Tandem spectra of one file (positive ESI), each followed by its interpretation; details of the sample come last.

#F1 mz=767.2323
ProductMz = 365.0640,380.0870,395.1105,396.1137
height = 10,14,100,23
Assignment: Composition C40H40NaO14+; not identified further. (p = 1.00). Eluted at 6.1 min.
Peak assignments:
  395.1105: C20H20NaO7+
  380.0870: C19H17NaO7+•
  365.0640: C18H14NaO7+

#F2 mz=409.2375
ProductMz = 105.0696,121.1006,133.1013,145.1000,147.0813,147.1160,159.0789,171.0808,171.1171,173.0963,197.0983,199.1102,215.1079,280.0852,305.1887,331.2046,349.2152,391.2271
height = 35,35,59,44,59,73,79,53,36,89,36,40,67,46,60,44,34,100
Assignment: Composition C26H33O4+; not identified further. (p = 0.92). Eluted at 6.2 min.
Ranked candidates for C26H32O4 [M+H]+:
  0.15 Nimbocinol, CC1(C)C(=O)C=CC2(C)C1CC(O)C1(C)C3=CC(=O)C(c4ccoc4)C3(C)CCC21
  0.09 CC1(C)C(=O)C=CC(C)(C2CCC3(C)C(=CCC3c3ccoc3)C2(C)C=O)C1C=O
  0.76 not listed
Peak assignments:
  391.2271: C26H31O3+ (H2O lost)
  349.2152: C24H29O2+ (C2H4O2 lost)
  331.2046: C24H27O+ (C2H6O3 lost)
  173.0963: C12H13O+
  171.1171: C13H15+
  171.0808: C12H11O+
  147.1160: C11H15+
  147.0813: C10H11O+
  133.1013: C10H13+
  121.1006: C9H13+
  105.0696: C8H9+

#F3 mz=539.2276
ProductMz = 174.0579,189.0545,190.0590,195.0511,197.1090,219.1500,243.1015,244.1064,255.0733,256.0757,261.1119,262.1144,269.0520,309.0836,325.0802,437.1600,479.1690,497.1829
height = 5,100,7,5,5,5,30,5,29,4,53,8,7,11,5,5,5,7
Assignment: Composition C30H35O9+; not identified further. Another ion of the same compound would help confirm this. (p = 0.93). Eluted at 6.3 min.
Peak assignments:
  479.1690: C27H27O8+ (C3H8O lost)
  437.1600: C25H25O7+
  261.1119: C15H17O4+
  243.1015: C15H15O3+
  189.0545: C11H9O3+

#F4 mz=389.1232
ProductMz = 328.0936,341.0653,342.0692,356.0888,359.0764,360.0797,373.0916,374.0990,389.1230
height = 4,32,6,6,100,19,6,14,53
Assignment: Neutral formula C20H20O8 ([M+H]+); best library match 5-Demethylnobiletin, SMILES COc1ccc(-c2cc(=O)c3c(O)c(OC)c(OC)c(OC)c3o2)cc1OC. Eluted at 6.3 min.
Peak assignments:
  389.1230: C20H21O8+ (precursor)
  374.0990: C19H18O8+•
  373.0916: C19H17O8+ (CH4 lost)
  359.0764: C18H15O8+ (C2H6 lost)
  341.0653: C18H13O7+ (C2H8O lost)

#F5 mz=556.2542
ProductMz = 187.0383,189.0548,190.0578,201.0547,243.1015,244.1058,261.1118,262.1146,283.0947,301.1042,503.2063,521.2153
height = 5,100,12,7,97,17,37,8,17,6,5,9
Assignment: Likely formula C30H34O9 ([M+NH4]+, ion C30H38NO9+). (p = 0.98). Eluted at 6.4 min.
Ranked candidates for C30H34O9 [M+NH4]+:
  0.19 COc1ccc2c(c1CC(O)C(C)(C)O)OC1(C=C2)OC(Cc2c(OC)ccc3ccc(=O)oc23)C(C)(C)O1
  0.14 COc1ccc2ccc(=O)oc2c1CC(OC(Cc1c(OC)ccc2ccc(=O)oc12)C(C)(C)O)C(C)(C)O (in silico)
  0.67 not listed
Peak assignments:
  521.2153: C30H33O8+ (H2O + NH3 lost)
  503.2063: C30H31O7+ (2 H2O + NH3 lost)
  261.1118: C15H17O4+
  243.1015: C15H15O3+
  201.0547: C12H9O3+
  189.0548: C11H9O3+
  187.0383: C11H7O3+

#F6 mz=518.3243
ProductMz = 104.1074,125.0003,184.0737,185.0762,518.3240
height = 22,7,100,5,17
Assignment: [M+H]+ of LPC 18:3, C26H48NO7P (rule-based lipid annotation). Eluted at 6.5 min.
Peak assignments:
  518.3240: C26H49NO7P+ (precursor)
  184.0737: C5H15NO4P+
  125.0003: C2H6O4P+
  104.1074: C5H14NO+

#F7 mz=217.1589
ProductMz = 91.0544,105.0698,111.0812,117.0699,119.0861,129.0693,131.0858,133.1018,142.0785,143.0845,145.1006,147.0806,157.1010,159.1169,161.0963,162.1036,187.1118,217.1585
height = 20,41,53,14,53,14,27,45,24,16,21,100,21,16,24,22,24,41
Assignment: Composition C15H21O+; not identified further. (p = 1.00). Eluted at 6.6 min.
Peak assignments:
  217.1585: C15H21O+ (precursor)
  187.1118: C13H15O+ (C2H6 lost)
  162.1036: C11H14O+•
  161.0963: C11H13O+ (C4H8 lost)
  159.1169: C12H15+ (C3H6O lost)
  157.1010: C12H13+ (C3H8O lost)
  147.0806: C10H11O+ (C5H10 lost)
  145.1006: C11H13+ (C4H8O lost)
  142.0785: C11H10+•
  133.1018: C10H13+ (C5H8O lost)
  131.0858: C10H11+ (C5H10O lost)
  129.0693: C10H9+ (C5H12O lost)
  119.0861: C9H11+ (C6H10O lost)
  117.0699: C9H9+
  111.0812: C7H11O+
  105.0698: C8H9+
  91.0544: C7H7+

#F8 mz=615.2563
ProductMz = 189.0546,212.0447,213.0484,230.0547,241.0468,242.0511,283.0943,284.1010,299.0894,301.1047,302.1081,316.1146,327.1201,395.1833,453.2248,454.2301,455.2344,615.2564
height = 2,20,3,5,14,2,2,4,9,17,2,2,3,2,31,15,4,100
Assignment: Likely formula C34H40O9 ([M+Na]+, ion C34H40NaO9+). (p = 0.95). Eluted at 6.7 min.
Peak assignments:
  615.2564: C34H40NaO9+ (precursor)
  453.2248: C25H34NaO6+
  395.1833: C22H28NaO5+
  327.1201: C17H20NaO5+
  301.1047: C15H18NaO5+
  299.0894: C15H16NaO5+
  284.1010: C15H17NaO4+•
  283.0943: C15H16NaO4+
  241.0468: C12H10NaO4+
  230.0547: C11H11NaO4+•
  212.0447: C11H9NaO3+•
  189.0546: C11H9O3+

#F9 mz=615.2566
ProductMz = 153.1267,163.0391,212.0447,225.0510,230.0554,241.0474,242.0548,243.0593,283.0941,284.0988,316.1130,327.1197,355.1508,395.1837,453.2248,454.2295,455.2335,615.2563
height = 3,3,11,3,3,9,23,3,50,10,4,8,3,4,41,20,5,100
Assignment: Likely formula C34H40O9 ([M+Na]+, ion C34H40NaO9+). (p = 0.96). Eluted at 6.9 min.
Peak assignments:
  615.2563: C34H40NaO9+ (precursor)
  453.2248: C25H34NaO6+
  395.1837: C22H28NaO5+
  355.1508: C19H24NaO5+
  327.1197: C17H20NaO5+
  283.0941: C15H16NaO4+
  242.0548: C12H11NaO4+•
  241.0474: C12H10NaO4+
  212.0447: C11H9NaO3+•
  163.0391: C9H7O3+
  153.1267: C10H17O+

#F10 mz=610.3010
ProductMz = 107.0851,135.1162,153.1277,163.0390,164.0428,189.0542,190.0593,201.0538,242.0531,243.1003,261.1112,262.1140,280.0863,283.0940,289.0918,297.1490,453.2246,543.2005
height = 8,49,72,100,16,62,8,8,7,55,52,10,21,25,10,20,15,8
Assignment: Likely formula C34H40O9 ([M+NH4]+, ion C34H44NO9+). Another ion of the same compound would help confirm this. (p = 0.91). Eluted at 6.9 min.
Peak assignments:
  297.1490: C19H21O3+
  289.0918: C12H17O8+
  261.1112: C15H17O4+
  201.0538: C12H9O3+
  189.0542: C11H9O3+
  163.0390: C9H7O3+
  153.1277: C10H17O+
  135.1162: C10H15+
  107.0851: C8H11+

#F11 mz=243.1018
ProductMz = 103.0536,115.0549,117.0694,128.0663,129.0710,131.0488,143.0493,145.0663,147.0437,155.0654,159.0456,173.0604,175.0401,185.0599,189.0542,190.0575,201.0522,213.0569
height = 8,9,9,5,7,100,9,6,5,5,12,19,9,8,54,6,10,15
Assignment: Composition C15H15O3+; not identified further. Likely class: Coumarins and derivatives. (p = 1.00). Eluted at 6.9 min.
Peak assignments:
  189.0542: C11H9O3+ (C4H6 lost)
  185.0599: C12H9O2+ (C3H6O lost)
  173.0604: C11H9O2+ (C4H6O lost)
  147.0437: C9H7O2+ (C6H8O lost)
  143.0493: C10H7O+
  131.0488: C9H7O+
  117.0694: C9H9+
  115.0549: C9H7+
  103.0536: C8H7+

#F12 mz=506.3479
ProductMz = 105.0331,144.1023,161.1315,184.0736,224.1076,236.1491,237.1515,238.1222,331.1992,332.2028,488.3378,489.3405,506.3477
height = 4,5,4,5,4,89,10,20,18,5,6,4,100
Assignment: [M+H]+ of LDGTS 19:5, C29H47NO6 (rule-based lipid annotation). Double-bond position and branching are not determined. Eluted at 6.9 min.
Peak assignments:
  506.3477: C29H48NO6+ (precursor)
  488.3378: C29H46NO5+ (H2O lost)
  238.1222: C16H16NO+
  236.1491: C10H22NO5+
  224.1076: C15H14NO+
  144.1023: C7H14NO2+
  105.0331: C7H5O+

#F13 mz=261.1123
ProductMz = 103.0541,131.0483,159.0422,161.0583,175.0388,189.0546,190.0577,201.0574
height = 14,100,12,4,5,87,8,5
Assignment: Composition C15H17O4+; not identified further. Another ion of the same compound would help confirm this. (p = 0.98). Eluted at 6.9 min.
Peak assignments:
  189.0546: C11H9O3+ (C4H8O lost)
  175.0388: C10H7O3+ (C5H10O lost)
  131.0483: C9H7O+
  103.0541: C8H7+

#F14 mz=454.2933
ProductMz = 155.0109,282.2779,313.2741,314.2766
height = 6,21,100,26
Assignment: lysophosphatidylethanolamine; LPE 16:0; C21H44NO7P; [M+H]+. Eluted at 7.0 min.
Peak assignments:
  313.2741: C19H37O3+
  155.0109: C3H8O5P+

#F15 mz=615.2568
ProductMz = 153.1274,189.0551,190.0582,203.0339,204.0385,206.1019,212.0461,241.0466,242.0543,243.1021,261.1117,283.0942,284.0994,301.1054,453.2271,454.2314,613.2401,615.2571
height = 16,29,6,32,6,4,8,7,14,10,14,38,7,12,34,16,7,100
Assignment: Likely formula C34H40O9 ([M+Na]+, ion C34H40NaO9+). (p = 0.94). Eluted at 7.0 min.
Peak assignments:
  615.2571: C34H40NaO9+ (precursor)
  453.2271: C27H33O6+
  301.1054: C15H18NaO5+
  283.0942: C15H16NaO4+
  261.1117: C15H17O4+
  243.1021: C15H15O3+
  242.0543: C12H11NaO4+•
  241.0466: C12H10NaO4+
  212.0461: C13H8O3+•
  203.0339: C11H7O4+
  189.0551: C11H9O3+
  153.1274: C10H17O+

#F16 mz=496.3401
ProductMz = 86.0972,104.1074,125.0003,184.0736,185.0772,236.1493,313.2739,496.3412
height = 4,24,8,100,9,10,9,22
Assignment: Level 3: LPC 16:0 | C24H50NO7P | [M+H]+. Eluted at 7.0 min.
Peak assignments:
  496.3412: C24H51NO7P+ (precursor)
  313.2739: C19H37O3+
  184.0736: C5H15NO4P+
  125.0003: C2H6O4P+
  104.1074: C5H14NO+
  86.0972: C5H12N+

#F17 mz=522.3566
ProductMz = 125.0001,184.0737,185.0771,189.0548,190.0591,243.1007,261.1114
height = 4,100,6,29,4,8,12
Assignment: Composition C26H53NO7P+; not identified further. Likely class: Glycerophospholipids. (p = 1.00). Eluted at 7.1 min.
Peak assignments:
  261.1114: C15H17O4+
  243.1007: C15H15O3+
  189.0548: C11H9O3+
  184.0737: C5H15NO4P+
  125.0001: C2H6O4P+

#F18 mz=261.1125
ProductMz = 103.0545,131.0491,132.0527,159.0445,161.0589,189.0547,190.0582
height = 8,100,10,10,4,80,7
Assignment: Composition C15H17O4+; not identified further. (p = 1.00). Eluted at 7.2 min.
Peak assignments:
  189.0547: C11H9O3+ (C4H8O lost)
  161.0589: C10H9O2+
  159.0445: C10H7O2+
  131.0491: C9H7O+
  103.0545: C8H7+

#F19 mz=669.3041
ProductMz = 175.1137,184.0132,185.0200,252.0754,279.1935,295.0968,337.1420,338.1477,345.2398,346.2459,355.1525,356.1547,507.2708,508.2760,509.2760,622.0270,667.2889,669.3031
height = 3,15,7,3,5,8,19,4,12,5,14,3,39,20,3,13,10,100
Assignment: Likely formula C38H46O9 ([M+Na]+, ion C38H46NaO9+). (p = 0.95). Eluted at 7.5 min.
Ranked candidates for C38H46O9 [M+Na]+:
  0.16 CC(=CCOc1ccc2ccc(=O)oc2c1)CCC(OC(CCC(C)=CCOc1ccc2ccc(=O)oc2c1)C(C)(C)O)C(C)(C)O (in silico)
  0.84 not listed
Peak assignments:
  669.3031: C38H46NaO9+ (precursor)
  507.2708: C29H40NaO6+
  355.1525: C19H24NaO5+
  345.2398: C20H34NaO3+
  337.1420: C19H22NaO4+
  295.0968: C18H15O4+
  279.1935: C15H28NaO3+
  185.0200: C9H6NaO3+
  184.0132: C9H5NaO3+•

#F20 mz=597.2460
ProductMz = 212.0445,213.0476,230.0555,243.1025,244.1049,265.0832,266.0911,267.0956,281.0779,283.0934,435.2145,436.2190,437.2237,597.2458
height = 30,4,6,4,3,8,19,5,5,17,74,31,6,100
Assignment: Likely formula C34H38O8 ([M+Na]+, ion C34H38NaO8+). (p = 0.98). Eluted at 7.5 min.
Peak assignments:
  597.2458: C34H38NaO8+ (precursor)
  435.2145: C25H32NaO5+
  283.0934: C15H16NaO4+
  281.0779: C15H14NaO4+
  266.0911: C15H15NaO3+•
  265.0832: C15H14NaO3+
  243.1025: C15H15O3+
  212.0445: C11H9NaO3+•

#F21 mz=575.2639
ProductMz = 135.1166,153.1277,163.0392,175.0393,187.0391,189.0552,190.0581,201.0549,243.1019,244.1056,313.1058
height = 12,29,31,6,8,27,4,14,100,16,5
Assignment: Likely formula C34H38O8 ([M+H]+, ion C34H39O8+). Another ion of the same compound would help confirm this. (p = 0.91). Eluted at 7.5 min.
Peak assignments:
  243.1019: C15H15O3+
  201.0549: C12H9O3+
  189.0552: C11H9O3+
  187.0391: C11H7O3+
  175.0393: C10H7O3+
  163.0392: C9H7O3+
  153.1277: C10H17O+
  135.1166: C10H15+

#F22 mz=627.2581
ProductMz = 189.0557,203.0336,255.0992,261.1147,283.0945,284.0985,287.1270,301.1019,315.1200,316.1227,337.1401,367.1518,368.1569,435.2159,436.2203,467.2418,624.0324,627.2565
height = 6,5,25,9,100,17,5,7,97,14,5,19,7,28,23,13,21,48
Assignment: Unassigned. Eluted at 7.7 min.

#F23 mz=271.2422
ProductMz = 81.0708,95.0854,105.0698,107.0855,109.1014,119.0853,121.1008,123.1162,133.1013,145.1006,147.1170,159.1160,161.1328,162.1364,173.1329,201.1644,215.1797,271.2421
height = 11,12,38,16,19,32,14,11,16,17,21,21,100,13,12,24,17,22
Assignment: Composition C20H31+; not identified further. (p = 1.00). Eluted at 7.8 min.
Peak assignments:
  271.2421: C20H31+ (precursor)
  215.1797: C16H23+ (C4H8 lost)
  201.1644: C15H21+ (C5H10 lost)
  173.1329: C13H17+ (C7H14 lost)
  161.1328: C12H17+
  159.1160: C12H15+
  147.1170: C11H15+
  145.1006: C11H13+
  133.1013: C10H13+
  123.1162: C9H15+
  121.1008: C9H13+
  119.0853: C9H11+
  109.1014: C8H13+
  107.0855: C8H11+
  105.0698: C8H9+
  95.0854: C7H11+
  81.0708: C6H9+

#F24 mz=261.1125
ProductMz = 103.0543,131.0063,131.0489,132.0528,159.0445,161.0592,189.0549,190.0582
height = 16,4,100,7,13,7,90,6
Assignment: Composition C15H17O4+; not identified further. (p = 1.00). Eluted at 7.9 min.
Peak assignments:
  189.0549: C11H9O3+ (C4H8O lost)
  161.0592: C10H9O2+
  159.0445: C10H7O2+
  131.0489: C9H7O+
  103.0543: C8H7+

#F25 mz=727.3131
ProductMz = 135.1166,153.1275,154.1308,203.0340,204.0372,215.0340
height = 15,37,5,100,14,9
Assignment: Composition C42H47O11+; not identified further. (p = 0.93). Eluted at 7.9 min.
Peak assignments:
  215.0340: C12H7O4+
  203.0340: C11H7O4+
  153.1275: C10H17O+
  135.1166: C10H15+

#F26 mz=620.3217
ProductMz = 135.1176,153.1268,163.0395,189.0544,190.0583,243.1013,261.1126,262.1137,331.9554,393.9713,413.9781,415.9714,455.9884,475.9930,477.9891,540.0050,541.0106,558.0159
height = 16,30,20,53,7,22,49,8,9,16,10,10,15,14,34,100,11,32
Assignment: Unknown. Eluted at 7.9 min.

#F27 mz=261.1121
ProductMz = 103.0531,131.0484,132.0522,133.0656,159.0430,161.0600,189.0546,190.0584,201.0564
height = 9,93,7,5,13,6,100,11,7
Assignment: Composition C15H17O4+; not identified further. Likely class: Coumarins and derivatives. (p = 1.00). Eluted at 8.0 min.
Peak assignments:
  189.0546: C11H9O3+ (C4H8O lost)
  161.0600: C10H9O2+
  133.0656: C9H9O+
  131.0484: C9H7O+

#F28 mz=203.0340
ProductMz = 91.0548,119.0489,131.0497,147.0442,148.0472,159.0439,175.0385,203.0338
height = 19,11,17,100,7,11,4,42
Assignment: Composition C11H7O4+; not identified further. (p = 1.00). Eluted at 8.0 min.
Peak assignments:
  203.0338: C11H7O4+ (precursor)
  175.0385: C10H7O3+ (CO lost)
  159.0439: C10H7O2+ (CO2 lost)
  147.0442: C9H7O2+ (C2O2 lost)
  131.0497: C9H7O+ (C2O3 lost)
  119.0489: C8H7O+ (C3O3 lost)

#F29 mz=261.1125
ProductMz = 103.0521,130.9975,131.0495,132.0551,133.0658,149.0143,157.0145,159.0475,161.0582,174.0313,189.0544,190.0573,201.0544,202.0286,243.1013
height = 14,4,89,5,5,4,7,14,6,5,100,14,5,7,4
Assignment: Composition C15H17O4+; not identified further. Likely class: Coumarins and derivatives. (p = 1.00). Eluted at 8.0 min.
Peak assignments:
  243.1013: C15H15O3+ (H2O lost)
  201.0544: C12H9O3+ (C3H8O lost)
  189.0544: C11H9O3+ (C4H8O lost)
  131.0495: C9H7O+

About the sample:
Source given for the study: food metagenome
MS platform: maXis
Sample metadata: method: dilution 1x; extract: ethanol; material: mold of outer skin of polluted orange
Project: GFOP - Food - Plate16 fruit/veg
Accession: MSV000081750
